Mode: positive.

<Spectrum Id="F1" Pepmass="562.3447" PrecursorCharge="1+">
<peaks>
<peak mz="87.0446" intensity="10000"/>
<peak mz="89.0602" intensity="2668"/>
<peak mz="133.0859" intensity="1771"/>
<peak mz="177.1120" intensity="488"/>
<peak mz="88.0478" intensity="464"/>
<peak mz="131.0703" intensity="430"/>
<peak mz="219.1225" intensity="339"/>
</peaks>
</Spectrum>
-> Ion C24H52NO13+, likely [M+NH4]+ of C24H48O13; structure open. Estimated probability 1.00. RT = 2.7 min.
Assigned peaks: 87.0446: C4H7O2+ | 89.0602: C4H9O2+ | 131.0703: C6H11O3+ | 133.0859: C6H13O3+ | 177.1120: C8H17O4+
Chance of each structure for C24H48O13 [M+NH4]+: CC(=O)OCCOCCOCCOCCOCCOCCOCCOCCOCCOCCOCCO (in silico), p=22% | not listed, p=78%

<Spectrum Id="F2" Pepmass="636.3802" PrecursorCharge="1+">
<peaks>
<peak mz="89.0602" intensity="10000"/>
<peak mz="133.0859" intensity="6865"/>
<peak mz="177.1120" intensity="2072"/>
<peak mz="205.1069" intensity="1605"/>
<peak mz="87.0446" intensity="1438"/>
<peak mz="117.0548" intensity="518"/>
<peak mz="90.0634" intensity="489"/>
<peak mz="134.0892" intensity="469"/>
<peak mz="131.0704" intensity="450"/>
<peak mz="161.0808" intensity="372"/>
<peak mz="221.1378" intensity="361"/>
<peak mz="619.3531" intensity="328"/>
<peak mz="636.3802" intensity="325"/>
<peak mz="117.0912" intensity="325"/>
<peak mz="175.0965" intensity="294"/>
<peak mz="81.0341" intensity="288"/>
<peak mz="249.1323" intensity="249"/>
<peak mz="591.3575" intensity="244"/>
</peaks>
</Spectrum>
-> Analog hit: HO-PEG13-OH | OCCOCCOCCOCCOCCOCCOCCOCCOCCOCCOCCOCCOCCO | [M+NH4]+ | delta +27.9949 | +CO. Likely C27H54O15, observed as [M+NH4]+. Treat the relationship as a lead only. RT = 2.7 min.
Assigned peaks: 87.0446: C4H7O2+ | 89.0602: C4H9O2+ | 117.0548: C5H9O3+ | 117.0912: C6H13O2+ | 133.0859: C6H13O3+ | 161.0808: C7H13O4+ | 177.1120: C8H17O4+ | 205.1069: C9H17O5+ | 221.1378: C10H21O5+ | 636.3802: precursor

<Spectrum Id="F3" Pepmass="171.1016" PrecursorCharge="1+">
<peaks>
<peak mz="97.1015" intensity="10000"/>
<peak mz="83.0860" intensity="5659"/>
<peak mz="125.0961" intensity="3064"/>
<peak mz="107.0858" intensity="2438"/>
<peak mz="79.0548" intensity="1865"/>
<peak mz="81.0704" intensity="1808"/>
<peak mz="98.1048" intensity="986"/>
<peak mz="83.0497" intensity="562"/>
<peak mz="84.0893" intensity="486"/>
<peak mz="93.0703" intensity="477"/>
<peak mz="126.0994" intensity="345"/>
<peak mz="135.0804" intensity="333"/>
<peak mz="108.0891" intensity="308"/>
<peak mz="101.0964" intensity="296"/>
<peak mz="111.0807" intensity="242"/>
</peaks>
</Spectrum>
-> Ion formula C9H15O3+; adduct and structure open. Estimated probability 1.00. RT = 2.8 min.
Assigned peaks: 79.0548: C6H7+ (loss of C3H8O3) | 81.0704: C6H9+ (loss of C3H6O3) | 83.0497: C5H7O+ (loss of C4H8O2) | 83.0860: C6H11+ (loss of C3H4O3) | 93.0703: C7H9+ (loss of C2H6O3) | 97.1015: C7H13+ (loss of C2H2O3) | 107.0858: C8H11+ (loss of CH2O2 + H2O) | 125.0961: C8H13O+ (loss of CH2O2)

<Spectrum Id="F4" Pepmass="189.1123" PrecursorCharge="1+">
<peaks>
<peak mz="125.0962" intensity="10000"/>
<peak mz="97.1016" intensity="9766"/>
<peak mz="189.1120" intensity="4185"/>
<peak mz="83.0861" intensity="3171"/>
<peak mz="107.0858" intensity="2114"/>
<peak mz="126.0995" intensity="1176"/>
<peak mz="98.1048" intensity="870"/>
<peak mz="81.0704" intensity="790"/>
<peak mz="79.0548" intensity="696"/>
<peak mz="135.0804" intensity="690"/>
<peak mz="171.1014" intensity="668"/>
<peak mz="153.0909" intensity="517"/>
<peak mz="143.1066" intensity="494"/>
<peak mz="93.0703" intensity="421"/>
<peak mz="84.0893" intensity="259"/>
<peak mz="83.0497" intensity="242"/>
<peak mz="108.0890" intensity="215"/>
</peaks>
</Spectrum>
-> [M+H]+ of Azelaic acid (C9H16O4); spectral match. O=C(O)CCCCCCCC(=O)O Shorthand FA 9:1;O2. RT = 2.8 min.
Assigned peaks: 79.0548: C6H7+ | 81.0704: C6H9+ | 83.0497: C5H7O+ | 83.0861: C6H11+ | 93.0703: C7H9+ (loss of C2H8O4) | 97.1016: C7H13+ (loss of C2H4O4) | 107.0858: C8H11+ (loss of CH6O4) | 125.0962: C8H13O+ (loss of CH2O2 + H2O) | 135.0804: C9H11O+ (loss of 3 H2O) | 143.1066: C8H15O2+ (loss of CH2O2) | 153.0909: C9H13O2+ (loss of 2 H2O) | 171.1014: C9H15O3+ (loss of H2O) | 189.1120: precursor

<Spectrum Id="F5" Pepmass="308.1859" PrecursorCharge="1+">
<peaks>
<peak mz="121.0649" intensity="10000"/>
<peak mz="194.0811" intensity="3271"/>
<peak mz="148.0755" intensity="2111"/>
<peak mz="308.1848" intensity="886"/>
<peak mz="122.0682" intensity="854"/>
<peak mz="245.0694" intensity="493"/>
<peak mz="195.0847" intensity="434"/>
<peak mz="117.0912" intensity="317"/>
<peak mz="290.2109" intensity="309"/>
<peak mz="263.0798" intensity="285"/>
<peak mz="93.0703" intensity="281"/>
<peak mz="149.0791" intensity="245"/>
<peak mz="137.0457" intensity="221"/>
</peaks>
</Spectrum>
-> Ion C17H26NO4+, likely [M+H]+ of C17H25NO4; structure open. Estimated probability 0.98. RT = 2.8 min.
Assigned peaks: 121.0649: C8H9O+ | 148.0755: C9H10NO+ | 194.0811: C10H12NO3+ | 308.1848: precursor
Chance of each structure for C17H25NO4 [M+H]+: CCCCCC(=O)CC(NCCc1ccc(O)cc1)C(=O)O (in silico), p=17% | not listed, p=83%

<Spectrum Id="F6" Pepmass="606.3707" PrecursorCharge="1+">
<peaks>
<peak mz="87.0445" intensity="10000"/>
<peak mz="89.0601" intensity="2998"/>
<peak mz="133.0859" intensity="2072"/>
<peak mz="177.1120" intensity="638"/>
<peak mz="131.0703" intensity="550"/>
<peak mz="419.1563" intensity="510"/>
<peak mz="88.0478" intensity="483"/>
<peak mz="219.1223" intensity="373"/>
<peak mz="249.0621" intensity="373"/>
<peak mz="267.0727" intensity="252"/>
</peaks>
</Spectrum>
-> Ion C26H56NO14+, likely [M+NH4]+ of C26H52O14; structure open. Likely class: Carboxylic acids and derivatives. Estimated probability 0.99. RT = 2.8 min.
Assigned peaks: 87.0445: C4H7O2+ | 89.0601: C4H9O2+ | 131.0703: C6H11O3+ | 133.0859: C6H13O3+ | 177.1120: C8H17O4+
Chance of each structure for C26H52O14 [M+NH4]+: CC(=O)OCCOCCOCCOCCOCCOCCOCCOCCOCCOCCOCCOCCO (in silico), p=23% | not listed, p=77%

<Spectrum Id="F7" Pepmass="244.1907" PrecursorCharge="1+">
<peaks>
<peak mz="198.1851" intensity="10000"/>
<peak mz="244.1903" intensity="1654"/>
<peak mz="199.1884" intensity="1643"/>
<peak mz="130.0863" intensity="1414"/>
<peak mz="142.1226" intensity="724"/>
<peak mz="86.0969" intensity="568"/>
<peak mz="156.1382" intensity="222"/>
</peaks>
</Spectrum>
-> Ion formula C13H26NO3+; adduct and structure open. Likely class: Carboxylic acids and derivatives. Estimated probability 1.00. RT = 2.8 min.
Assigned peaks: 86.0969: C5H12N+ | 130.0863: C6H12NO2+ | 142.1226: C8H16NO+ | 198.1851: C12H24NO+ (loss of CH2O2) | 244.1903: precursor

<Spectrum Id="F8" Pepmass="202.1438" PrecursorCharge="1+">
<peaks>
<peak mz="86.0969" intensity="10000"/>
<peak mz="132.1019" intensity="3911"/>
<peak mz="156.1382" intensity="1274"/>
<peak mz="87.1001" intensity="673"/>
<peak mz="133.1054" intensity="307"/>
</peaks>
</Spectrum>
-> Ion C10H20NO3+, likely [M+H]+ of C10H19NO3; structure open. Estimated probability 0.99. RT = 2.8 min.
Assigned peaks: 86.0969: C5H12N+ | 132.1019: C6H14NO2+ (loss of C4H6O) | 156.1382: C9H18NO+ (loss of CH2O2)

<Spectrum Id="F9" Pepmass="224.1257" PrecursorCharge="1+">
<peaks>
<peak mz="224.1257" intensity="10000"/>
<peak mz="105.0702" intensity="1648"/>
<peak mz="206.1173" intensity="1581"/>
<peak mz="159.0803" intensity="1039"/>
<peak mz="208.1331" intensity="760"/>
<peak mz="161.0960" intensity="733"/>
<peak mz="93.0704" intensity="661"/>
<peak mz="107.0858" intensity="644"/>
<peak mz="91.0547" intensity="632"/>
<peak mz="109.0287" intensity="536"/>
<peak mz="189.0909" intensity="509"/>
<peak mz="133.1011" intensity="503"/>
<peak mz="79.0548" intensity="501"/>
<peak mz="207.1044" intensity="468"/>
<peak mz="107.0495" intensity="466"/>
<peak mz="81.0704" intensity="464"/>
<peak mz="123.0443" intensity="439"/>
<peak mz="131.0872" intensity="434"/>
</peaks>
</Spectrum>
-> Ion C10H19NNaO3+, likely [M+Na]+ of C10H19NO3; structure open. This ion alone may not settle the call. Estimated probability 0.93. RT = 2.8 min.
Assigned peaks: 79.0548: C6H7+ | 81.0704: C6H9+ | 91.0547: C7H7+ | 93.0704: C7H9+ | 105.0702: C8H9+ | 107.0495: C7H7O+ | 107.0858: C8H11+ | 109.0287: C6H5O2+ | 123.0443: C7H7O2+ | 133.1011: C10H13+ (loss of H6NNaO3) | 224.1257: precursor

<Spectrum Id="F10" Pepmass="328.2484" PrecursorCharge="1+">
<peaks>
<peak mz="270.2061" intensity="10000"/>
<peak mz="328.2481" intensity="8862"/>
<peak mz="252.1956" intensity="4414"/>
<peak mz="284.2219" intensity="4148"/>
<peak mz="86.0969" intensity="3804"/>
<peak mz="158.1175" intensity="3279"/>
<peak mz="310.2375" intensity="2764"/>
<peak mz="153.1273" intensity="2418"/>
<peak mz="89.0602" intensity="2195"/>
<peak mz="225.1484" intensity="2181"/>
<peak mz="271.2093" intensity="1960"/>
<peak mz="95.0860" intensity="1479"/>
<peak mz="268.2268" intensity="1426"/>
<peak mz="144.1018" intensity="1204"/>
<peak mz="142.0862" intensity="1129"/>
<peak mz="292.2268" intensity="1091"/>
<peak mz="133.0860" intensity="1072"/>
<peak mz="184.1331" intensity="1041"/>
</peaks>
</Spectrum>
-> Ion formula C18H34NO4+; adduct and structure open. Estimated probability 0.99. RT = 2.8 min.
Assigned peaks: 86.0969: C5H12N+ | 95.0860: C7H11+ | 142.0862: C7H12NO2+ | 144.1018: C7H14NO2+ | 153.1273: C10H17O+ | 158.1175: C8H16NO2+ | 184.1331: C10H18NO2+ | 225.1484: C13H21O3+ | 252.1956: C15H26NO2+ (loss of C3H8O2) | 268.2268: C16H30NO2+ (loss of C2H4O2) | 270.2061: C15H28NO3+ (loss of C3H6O) | 284.2219: C16H30NO3+ (loss of C2H4O) | 292.2268: C18H30NO2+ (loss of 2 H2O) | 310.2375: C18H32NO3+ (loss of H2O) | 328.2481: precursor

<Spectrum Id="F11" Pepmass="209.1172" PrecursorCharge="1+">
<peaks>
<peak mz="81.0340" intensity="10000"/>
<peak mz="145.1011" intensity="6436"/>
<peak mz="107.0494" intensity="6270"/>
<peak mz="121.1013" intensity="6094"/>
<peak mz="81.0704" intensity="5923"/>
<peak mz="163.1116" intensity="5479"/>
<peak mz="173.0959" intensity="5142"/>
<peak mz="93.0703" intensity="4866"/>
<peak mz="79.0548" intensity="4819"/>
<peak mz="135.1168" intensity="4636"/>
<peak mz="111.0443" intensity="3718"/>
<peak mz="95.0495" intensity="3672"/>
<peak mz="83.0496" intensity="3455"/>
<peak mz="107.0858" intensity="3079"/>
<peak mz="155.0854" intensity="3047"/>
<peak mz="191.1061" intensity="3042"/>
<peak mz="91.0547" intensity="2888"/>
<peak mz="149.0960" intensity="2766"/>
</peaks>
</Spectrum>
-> Ion formula C12H17O3+; adduct and structure open. Estimated probability 1.00. RT = 2.8 min.
Assigned peaks: 79.0548: C6H7+ | 81.0340: C5H5O+ | 81.0704: C6H9+ | 83.0496: C5H7O+ | 91.0547: C7H7+ | 93.0703: C7H9+ | 95.0495: C6H7O+ | 107.0494: C7H7O+ | 107.0858: C8H11+ | 111.0443: C6H7O2+ (loss of C6H10O) | 135.1168: C10H15+ (loss of C2H2O3) | 145.1011: C11H13+ (loss of CH2O2 + H2O) | 149.0960: C10H13O+ (loss of C2H4O2) | 155.0854: C12H11+ (loss of 3 H2O) | 163.1116: C11H15O+ (loss of CH2O2) | 173.0959: C12H13O+ (loss of 2 H2O) | 191.1061: C12H15O2+ (loss of H2O)

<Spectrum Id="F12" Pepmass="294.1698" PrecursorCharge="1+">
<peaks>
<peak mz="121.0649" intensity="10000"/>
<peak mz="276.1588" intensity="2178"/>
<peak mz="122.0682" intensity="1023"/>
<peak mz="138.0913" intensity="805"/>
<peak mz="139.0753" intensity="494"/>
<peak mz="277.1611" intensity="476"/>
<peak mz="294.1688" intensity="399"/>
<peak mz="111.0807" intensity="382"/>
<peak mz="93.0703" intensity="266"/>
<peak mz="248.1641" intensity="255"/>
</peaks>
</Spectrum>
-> Ion formula C16H24NO4+; adduct and structure open. Estimated probability 1.00. RT = 2.8 min.
Assigned peaks: 121.0649: C8H9O+ | 138.0913: C8H12NO+ | 139.0753: C8H11O2+ | 276.1588: C16H22NO3+ (loss of H2O) | 294.1688: precursor

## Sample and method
Organism: Homo sapiens
MS platform: Q Exactive
Preparation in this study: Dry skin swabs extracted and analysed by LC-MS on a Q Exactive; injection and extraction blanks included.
Run details: clinical group: post rupture; time: 18 days since placement; material: skin swab, left hip (dry swab)
Data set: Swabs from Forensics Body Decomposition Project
